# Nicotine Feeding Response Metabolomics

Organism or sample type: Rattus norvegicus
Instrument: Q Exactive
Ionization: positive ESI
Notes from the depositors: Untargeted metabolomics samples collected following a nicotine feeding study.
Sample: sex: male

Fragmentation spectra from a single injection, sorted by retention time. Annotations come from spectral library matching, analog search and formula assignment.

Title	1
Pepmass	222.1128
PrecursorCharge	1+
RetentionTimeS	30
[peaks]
  222.113 100 precursor
  119.049 57 C8H7O+
  58.066 53 C3H8N+
  178.123 45 C11H16NO+ (CO2 lost)
  135.044 14 C8H7O2+ (C4H9NO lost)
  200.973 13
  155.975 13
  165.055 12 C9H9O3+ (C3H7N lost)
  91.054 12 C7H7+
  163.039 11 C9H7O3+ (C3H9N lost)
  177.957 10
  113.964 7
  141.959 7
  156.983 5
$$$$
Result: The ion is C12H16NO3+. Confidence 1.00.

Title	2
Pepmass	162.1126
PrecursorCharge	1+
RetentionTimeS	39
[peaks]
  162.113 100 precursor
  103.039 22 C4H7O3+ (C3H9N lost)
  60.081 18 C3H10N+
  102.091 5 C5H12NO+ (C2H4O2 lost)
  85.029 5 C4H5O2+ (C3H11NO lost)
  104.042 1
$$$$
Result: The ion is C7H16NO3+. Confidence 1.00.

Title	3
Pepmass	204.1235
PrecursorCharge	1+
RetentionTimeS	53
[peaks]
  85.029 100 C4H5O2+ acylcarnitine marker
  204.123 43 precursor
  60.081 19 C3H10N+ protonated trimethylamine
  145.050 16 C6H9O4+ (*CC(CC(=O)O)OC(C)=O)
  86.032 4
  144.102 3 C7H14NO2+ (C2H4O2 lost)
$$$$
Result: Putatively Acetylcarnitine (C9H18NO4, [M]+): CC(=O)OC(CC(=O)O)C[N+](C)(C)C In shorthand, CAR 2:0.

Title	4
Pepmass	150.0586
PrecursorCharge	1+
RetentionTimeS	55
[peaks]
  104.053 100 C4H10NS+ (CH2O2 lost)
  56.050 87 C3H6N+ (C2H6O2S lost)
  128.020 75
  133.032 69 C5H9O2S+ (NH3 lost)
  100.024 36
  61.011 28 C2H5S+ (C3H7NO2 lost)
  102.055 28 C4H8NO2+ (CH4S lost)
  105.963 24
  105.003 18
  150.059 13 precursor
  146.030 11
  107.960 10
  86.993 9
  110.009 8
$$$$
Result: [M+H]+ of C5H11NO2S: Methionine, CSCCC(N)C(=O)O. Class: Carboxylic acids and derivatives. Confidence 0.91.
Chance of each structure for C5H11NO2S [M+H]+: 91% Methionine, CSCCC(N)C(=O)O | 9% other

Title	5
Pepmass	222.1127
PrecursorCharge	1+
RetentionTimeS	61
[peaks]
  222.113 100 precursor
  58.066 52 C3H8N+
  119.049 49 C8H7O+
  178.123 45 C11H16NO+ (CO2 lost)
  165.055 18 C9H9O3+ (C3H7N lost)
  135.045 16 C8H7O2+ (C4H9NO lost)
  61.040 15
  91.054 14 C7H7+
  163.039 14 C9H7O3+ (C3H9N lost)
  200.973 13
  155.975 11
  164.930 11
  93.070 9 C7H9+
  177.957 7
$$$$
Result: The ion is C12H16NO3+. Confidence 1.00.

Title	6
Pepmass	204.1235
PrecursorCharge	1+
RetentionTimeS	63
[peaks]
  85.029 100 C4H5O2+
  204.124 44 precursor
  145.050 17 C6H9O4+ (C3H9N lost)
  110.027 16
  60.081 12 C3H10N+
  158.118 9 C8H16NO2+ (CH2O2 lost)
  109.065 8 C7H9O+ (C2H9NO3 lost)
  163.941 5
  86.032 5
  128.951 4
  90.977 4
  146.962 3
$$$$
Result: The ion is C9H18NO4+. Confidence 1.00.

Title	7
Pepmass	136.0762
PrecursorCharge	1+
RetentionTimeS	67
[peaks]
  92.050 100 C6H6N+ (C2H4O lost)
  91.054 87 C7H7+ (CH3NO lost)
  108.044 50 C6H6NO+ (C2H4 lost)
  136.076 44 precursor
  128.951 23
  110.060 19 C6H8NO+ (C2H2 lost)
  119.050 17 C8H7O+ (NH3 lost)
  120.048 17
  80.050 15 C5H6N+ (C3H4O lost)
  55.935 15
  111.139 10
  108.041 9
$$$$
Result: The ion is C8H10NO+. Possibly formed in the source. Confidence 1.00.

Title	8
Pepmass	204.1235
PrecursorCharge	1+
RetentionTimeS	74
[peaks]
  85.029 100 C4H5O2+
  158.118 72 C8H16NO2+ (CH2O2 lost)
  204.124 64 precursor
  90.977 20
  128.951 18
  112.112 18 C7H14N+ (C2H4O4 lost)
  169.086 16 C9H13O3+ (H2O + NH3 lost)
  60.081 15 C3H10N+
  163.940 14
  181.951 12
  145.050 11 C6H9O4+ (C3H9N lost)
  109.065 11 C7H9O+ (C2H9NO3 lost)
  176.973 7
  190.023 6
$$$$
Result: The ion is C9H18NO4+. Confidence 1.00.
